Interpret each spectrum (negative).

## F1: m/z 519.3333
major, over 33%: 519.3343 [C30H47O7- (precursor)]
moderate, 8 to 33%: 59.0139 [C2H3O2-] 457.3341 [C29H45O4- (CH2O3 lost)]
minor, up to 8%: 57.0345 [C3H5O-] 61.9883 78.9592 96.9265 118.9723 123.0818 [C8H11O-] 152.9965 193.1608 [C13H21O-] 221.1544 [C14H21O2-] 239.1664 [C14H23O3-] 244.1476 [C16H20O2-•] 379.3026 [C27H39O- (C3H8O6 lost)] 395.3349 413.3418 441.3016 [C28H41O4- (C2H6O3 lost)] 458.3407 [C29H46O4-•] 475.3484 476.7132 501.3221 [C30H45O6- (H2O lost)]
Call: Ion formula C30H47O7-; adduct and structure open. Confidence 0.98. CE 27.5.

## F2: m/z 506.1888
major, over 33%: 59.0139 [C2H3O2-] 71.0140 [C3H3O2-] 89.0246 [C3H5O3-] 147.0455 [C9H7O2-] 164.0720 [C9H10NO2-] 341.1096 [C12H21O11- (C9H11NO2 lost)]
moderate, 8 to 33%: 72.0093 [C2H2NO2-] 101.0246 [C4H5O3-] 113.0247 [C5H5O3-] 119.0352 [C4H7O4-] 179.0565 [C6H11O6-]
minor, up to 8%: 61.9883 73.0296 85.0296 87.0087 95.0140 131.0352 143.0350 [C6H7O4-] 161.0457 [C6H9O5-] 165.0753 342.1132 377.4248
Call: Level 4: C21H32NO13-. CE 27.5.

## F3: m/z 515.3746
major, over 33%: 515.3757 [C32H51O5- (precursor)]
moderate, 8 to 33%: 59.0139 [C2H3O2-]
minor, up to 8%: 183.1399 [C11H19O2-] 193.1596 [C13H21O-] 213.8453 228.8421 398.7143 446.5348 453.1057 455.3561 456.3600 469.3677 471.3895 497.3657 [C32H49O4- (H2O lost)] 500.5614
Call: Ion formula C32H51O5-; adduct and structure open. Confidence 1.00. CE 27.5.

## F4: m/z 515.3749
major, over 33%: 515.3750 [C32H51O5- (precursor)]
moderate, 8 to 33%: 59.0139 [C2H3O2-] 471.3851 [C31H51O3- (CO2 lost)]
minor, up to 8%: 69.0890 85.0661 [C5H9O-] 92.8960 97.0660 204.1051 221.1912 [C15H25O-] 249.1496 303.1976 [C19H27O3-] 304.2000 319.2278 331.2285 455.3531 [C30H47O3- (C2H4O2 lost)] 469.3697 [C31H49O3- (CH2O2 lost)] 472.3897 497.3653 [C32H49O4- (H2O lost)] 498.3698
Call: Ion formula C32H51O5-; adduct and structure open. Confidence 0.99. CE 27.5.

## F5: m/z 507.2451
major, over 33%: 59.0139 [C2H3O2-]
minor, up to 8%: 60.0172 71.0139 73.0295 83.0141 87.0089 89.0246 101.0247 113.0248 125.0250 134.0376 150.0328 161.0464 165.0560 167.0719 193.0513 195.0666 341.1042 447.2265
Call: Ion formula C23H39O12-; adduct and structure open. Confidence 1.00. CE 27.5.

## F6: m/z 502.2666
major, over 33%: 59.0139 [C2H3O2-]
moderate, 8 to 33%: 71.0138 [C3H3O2-] 101.0246 [C4H5O3-] 113.0246 [C5H5O3-] 502.2650 [C24H40NO10- (precursor)]
minor, up to 8%: 73.0295 [C3H5O2-] 83.0503 [C5H7O-] 85.0297 [C4H5O2-] 89.0246 [C3H5O3-] 139.0768 [C8H11O2-] 206.9868 288.9353 399.2400 [C21H35O7- (C3H5NO3 lost)]
Call: Ion formula C24H40NO10-; adduct and structure open. Confidence 0.97. CE 27.5.

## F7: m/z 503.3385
major, over 33%: 503.3380 [C30H47O6- (precursor)]
moderate, 8 to 33%: 441.3379 [C29H45O3- (CH2O3 lost)] 459.3487 [C29H47O4- (CO2 lost)] 485.3285 [C30H45O5- (H2O lost)]
minor, up to 8%: 55.0187 [C3H3O-] 59.0138 [C2H3O2-] 69.0421 69.0463 110.9853 142.0806 152.9971 185.0219 253.2174 399.3282 [C27H43O2- (C3H4O4 lost)] 460.3514
Call: Ion formula C30H47O6-; adduct and structure open. Confidence 0.98. CE 27.5.

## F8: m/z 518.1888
major, over 33%: 59.0139 [C2H3O2-] 61.9884
moderate, 8 to 33%: 71.0139 [C3H3O2-] 73.0295 [C3H5O2-] 101.0245 [C4H5O3-] 391.3015
minor, up to 8%: 57.0346 60.0170 83.0140 [C4H3O2-] 85.0297 89.0247 [C3H5O3-] 113.0248 [C5H5O3-] 119.0351 131.0351 143.0355 149.0462 161.0461 [C6H9O5-] 189.1287 375.2691 377.2856 379.2996 407.2985
Call: Ion formula probably C22H32NO13-. Confidence 0.83. CE 27.5.

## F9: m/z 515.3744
major, over 33%: 59.0139 [C2H3O2-] 515.3757 [C32H51O5- (precursor)]
moderate, 8 to 33%: 497.3654 [C32H49O4- (H2O lost)]
minor, up to 8%: 127.0165 217.1240 249.1488 308.2892 391.3408 409.3460 437.3425 [C30H45O2- (C2H6O3 lost)] 455.3541 469.3702 [C31H49O3- (CH2O2 lost)] 481.3281 498.3699
Call: Ion formula C32H51O5-; adduct and structure open. Confidence 1.00. CE 27.5.

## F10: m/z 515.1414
major, over 33%: 161.0246 [C9H5O3-] 191.0564 [C7H11O6-] 323.0775 [C15H15O8- (C7H12O6 lost)]
moderate, 8 to 33%: 85.0296 [C4H5O2-] 133.0298 [C8H5O2-] 515.1410 [C22H27O14- (precursor)]
minor, up to 8%: 59.0140 71.0137 87.0088 93.0347 [C6H5O-] 127.0401 132.0221 135.0457 160.0164 162.0280 179.0351 192.0599 226.9710 272.0890 324.0800 341.0877 353.0891
Call: Ion formula C22H27O14-; adduct and structure open. Confidence 1.00. CE 27.5.

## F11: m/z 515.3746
major, over 33%: 471.3846 [C31H51O3- (CO2 lost)] 515.3746 [C32H51O5- (precursor)]
moderate, 8 to 33%: 59.0138 [C2H3O2-] 411.3631 [C29H47O- (C3H4O4 lost)] 455.3544 [C30H47O3- (C2H4O2 lost)]
minor, up to 8%: 60.9931 [CHO3-] 71.0502 [C4H7O-] 213.2420 269.9062 303.2553 361.8339 395.3361 401.3086 409.3482 [C29H45O- (C3H6O4 lost)] 410.4716 439.3239 [C29H43O3- (C3H8O2 lost)] 453.3413 456.3547 471.3167 472.3917 487.3439 [C30H47O5- (C2H4 lost)]
Call: Ion formula C32H51O5-; adduct and structure open. Confidence 0.99. CE 27.5.

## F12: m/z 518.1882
major, over 33%: 59.0139 [C2H3O2-] 61.9884
moderate, 8 to 33%: 71.0139 [C3H3O2-] 73.0296 [C3H5O2-] 89.0247 [C3H5O3-] 101.0246 [C4H5O3-] 113.0245 [C5H5O3-]
minor, up to 8%: 60.0172 75.0089 83.0140 [C4H3O2-] 85.0297 [C4H5O2-] 87.0087 93.0349 95.0140 98.0248 119.0352 [C4H7O4-] 131.0356 143.0352 149.0458 154.9983 161.0464 [C6H9O5-] 285.0401
Call: Ion formula probably C22H32NO13-. Confidence 0.83. CE 27.5.

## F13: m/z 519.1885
major, over 33%: 59.0139 [C2H3O2-] 71.0139 [C3H3O2-] 89.0246 [C3H5O3-] 101.0246 [C4H5O3-] 249.0616 [C9H13O8-]
moderate, 8 to 33%: 73.0295 [C3H5O2-] 85.0296 [C4H5O2-] 87.0089 [C3H3O3-] 103.0224 108.0218 [C6H4O2-•] 113.0245 [C5H5O3-] 119.0352 [C4H7O4-] 121.0298 [C7H5O2-] 123.0454 [C7H7O2-] 147.0814 [C10H11O-] 179.0563 [C6H11O6-] 203.0716 [C12H11O3-] 269.1235 285.0399 339.1237 [C20H19O5- (C6H12O6 lost)] 519.1883 [C26H31O11- (precursor)]
minor, up to 8%: 147.0489
Call: Likely formula C26H32O11 ([M-H]-, ion C26H31O11-). Confidence 0.96. CE 27.5.

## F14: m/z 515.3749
major, over 33%: 515.3749 [C32H51O5- (precursor)]
moderate, 8 to 33%: 471.3842 [C31H51O3- (CO2 lost)]
minor, up to 8%: 59.0138 [C2H3O2-] 117.1323 140.0621 189.1288 [C13H17O-] 191.1452 [C13H19O-] 205.1597 [C14H21O-] 207.1759 [C14H23O-] 225.0077 293.0715 307.1919 [C18H27O4-] 308.1945 337.0667 353.7366 398.8792 455.3534 [C30H47O3- (C2H4O2 lost)] 472.3889
Call: Ion formula C32H51O5-; adduct and structure open. Confidence 1.00. CE 27.5.

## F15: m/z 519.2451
major, over 33%: 59.0139 [C2H3O2-]
moderate, 8 to 33%: 71.0139 [C3H3O2-] 73.0295 [C3H5O2-] 75.0088 [C2H3O3-] 85.0294 [C4H5O2-] 87.0088 [C3H3O3-] 89.0247 [C3H5O3-] 101.0245 [C4H5O3-] 111.0087 [C5H3O3-] 113.0246 [C5H5O3-] 150.0324 [C8H6O3-•] 160.0169 165.0562 [C9H9O3-] 175.0403 [C10H7O3-] 195.0665 [C10H11O4-] 323.0788 401.1820 [C19H29O9- (C5H10O3 lost)] 415.2314
minor, up to 8%: 83.0138 [C4H3O2-] 119.0350 [C4H7O4-] 193.0502 [C10H9O4-] 341.1034
Call: Ion formula probably C24H39O12-. Confidence 0.86. CE 27.5.

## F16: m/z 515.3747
major, over 33%: 515.3747 [C32H51O5- (precursor)]
moderate, 8 to 33%: 307.1914 [C18H27O4-] 471.3850 [C31H51O3- (CO2 lost)]
minor, up to 8%: 59.0138 [C2H3O2-] 189.1281 [C13H17O-] 191.1443 [C13H19O-] 205.1601 [C14H21O-] 207.1756 [C14H23O-] 307.1561 308.1954 309.2077 [C18H29O4-] 455.3546 [C30H47O3- (C2H4O2 lost)] 472.3883
Call: Ion formula C32H51O5-; adduct and structure open. Confidence 1.00. CE 27.5.

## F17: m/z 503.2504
major, over 33%: 59.0139 [C2H3O2-] 71.0139 [C3H3O2-] 89.0246 [C3H5O3-] 101.0245 [C4H5O3-] 131.0352 [C5H7O4-] 149.0457 [C5H9O5-]
moderate, 8 to 33%: 73.0295 [C3H5O2-] 85.0296 [C4H5O2-] 87.0089 [C3H3O3-] 113.0247 [C5H5O3-] 191.0563 [C7H11O6-]
minor, up to 8%: 57.0345 58.0060 72.9932 83.0139 [C4H3O2-] 99.0091 111.0092 119.0351 [C4H7O4-] 125.0244 150.0492 179.0561 503.2499 [C24H39O11- (precursor)]
Call: Ion formula C24H39O11-; adduct and structure open. Confidence 1.00. CE 27.5.

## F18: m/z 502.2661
major, over 33%: 59.0139 [C2H3O2-]
moderate, 8 to 33%: 71.0138 [C3H3O2-] 255.0298 399.2376 417.2481
minor, up to 8%: 60.0169 85.0296 89.0245 [C3H5O3-] 101.0244 [C4H5O3-] 113.0246 [C5H5O3-] 161.0458 [C6H9O5-] 242.0784 283.0248 488.0972
Call: Ion formula C24H40NO10-; adduct and structure open. Confidence 0.97. CE 27.5.

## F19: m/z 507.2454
major, over 33%: 59.0138 [C2H3O2-] 89.0246 [C3H5O3-]
moderate, 8 to 33%: 71.0139 [C3H3O2-] 73.0295 [C3H5O2-] 85.0296 [C4H5O2-] 88.9883 [C2HO4-] 101.0245 [C4H5O3-] 447.2617
minor, up to 8%: 57.0344 61.9883 83.0141 86.0011 87.0087 95.0141 97.0293 99.0086 113.0248 [C5H5O3-] 161.0456 [C6H9O5-] 211.1337 285.2075 377.3799 448.2599
Call: Ion formula probably C23H39O12-. Confidence 0.50. CE 27.5.

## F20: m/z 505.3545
major, over 33%: 505.3556 [C30H49O6- (precursor)]
moderate, 8 to 33%: 193.1598 [C13H21O-] 443.3538 [C29H47O3- (CH2O3 lost)] 487.3464
minor, up to 8%: 59.0138 [C2H3O2-] 70.9067 71.0139 [C3H3O2-] 73.0292 [C3H5O2-] 78.9592 152.9960 175.1136 [C12H15O-] 191.1448 [C13H19O-] 194.1637 205.1607 [C14H21O-] 219.1758 [C15H23O-] 235.1724 249.1866 [C16H25O2-] 277.2181 [C18H29O2-] 399.3642 [C28H47O- (C2H2O5 lost)] 444.3579 469.3340 [C30H45O4- (2 H2O lost)] 488.3501
Call: Likely formula C30H50O6 ([M-H]-, ion C30H49O6-). Confidence 0.99. CE 27.5.

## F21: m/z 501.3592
major, over 33%: 59.0139 [C2H3O2-] 333.2438 [C21H33O3- (C10H16O2 lost)] 501.3593 [C31H49O5- (precursor)]
moderate, 8 to 33%: 331.2282 [C21H31O3- (C10H18O2 lost)] 365.2336 [C21H33O5- (C10H16 lost)] 457.3692 [C30H49O3- (CO2 lost)]
minor, up to 8%: 240.7259 271.2080 [C19H27O-] 273.2221 [C19H29O-] 305.2114 317.2135 [C20H29O3- (C11H20O2 lost)] 334.2471 366.2396 377.4341 397.3500 416.1115 441.3373 [C29H45O3- (C2H4O2 lost)]
Call: Ion formula C31H49O5-; adduct and structure open. Confidence 0.98. CE 27.5.

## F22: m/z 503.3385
major, over 33%: 503.3385 [C30H47O6- (precursor)]
moderate, 8 to 33%: 441.3381 [C29H45O3- (CH2O3 lost)] 459.3492 [C29H47O4- (CO2 lost)]
minor, up to 8%: 57.0344 59.0137 [C2H3O2-] 70.9239 70.9272 138.1051 365.2844 381.3173 [C27H41O- (C3H6O5 lost)] 399.3257 425.3062 [C28H41O3- (C2H6O3 lost)] 442.3417 460.3531 485.3293 [C30H45O5- (H2O lost)]
Call: Likely formula C30H48O6 ([M-H]-, ion C30H47O6-). Confidence 0.97. CE 27.5.
Chance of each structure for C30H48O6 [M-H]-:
Arjungenin, CC1(C)CCC2(C(=O)O)CCC3(C)C(=CCC4C5(C)CC(O)C(O)C(C)(CO)C5CCC43C)C2C1O 13%
CC1(C)CCCC(C)(C2CCC3(C)C2C(=O)CC2C(C)(CC(=O)O)C(C(C)(C)C(=O)O)CCC23C)O1 11%
something else 76%

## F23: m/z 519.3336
major, over 33%: 519.3342 [C30H47O7- (precursor)]
moderate, 8 to 33%: 391.3013 [C28H39O- (C2H8O6 lost)]
minor, up to 8%: 59.0139 [C2H3O2-] 71.0139 110.9162 119.1391 255.0298 363.2713 375.2692 [C27H35O- (C3H12O6 lost)] 377.2860 [C27H37O- (C3H10O6 lost)] 378.2880 379.3005 [C27H39O- (C3H8O6 lost)] 385.1634 389.2869 [C28H37O- (C2H10O6 lost)] 392.3058 395.2942 407.2966 [C28H39O2- (C2H8O5 lost)] 409.3122 [C28H41O2- (C2H6O5 lost)] 427.3192 435.2905 457.3371 473.3292 [C29H45O5- (CH2O2 lost)]
Call: Ion formula C30H47O7-; adduct and structure open. Confidence 0.99. CE 27.5.

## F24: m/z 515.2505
major, over 33%: 59.0138 [C2H3O2-]
moderate, 8 to 33%: 71.0139 [C3H3O2-] 87.0089 [C3H3O3-]
minor, up to 8%: 73.0296 83.0142 83.0504 85.0296 89.0246 [C3H5O3-] 95.0502 99.0455 101.0245 [C4H5O3-] 113.0246 [C5H5O3-] 113.0609 119.0353 123.0275 151.0224 154.9986 161.0458 179.0569 395.2108 413.2182 455.2289 [C23H35O9- (C2H4O2 lost)]
Call: Ion formula probably C25H39O11-. Confidence 0.84. CE 27.5.

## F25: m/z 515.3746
major, over 33%: 59.0139 [C2H3O2-] 515.3759 [C32H51O5- (precursor)]
moderate, 8 to 33%: 469.3710 [C31H49O3- (CH2O2 lost)] 497.3646 [C32H49O4- (H2O lost)]
minor, up to 8%: 60.0172 69.0493 85.0661 207.1757 265.1822 407.3363 409.3495 411.3271 421.3133 429.3750 437.3427 [C30H45O2- (C2H6O3 lost)] 438.3437 455.3551 470.3748 471.3918 481.3343 498.3682
Call: Ion formula C32H51O5-; adduct and structure open. Confidence 1.00. CE 27.5.

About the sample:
Organism listed for the study: Platycodon grandiflorus
Instrument: Q Exactive
Title: Reference metabolome of Platycodon grandiflorus, several tissues, redundant spectra removed
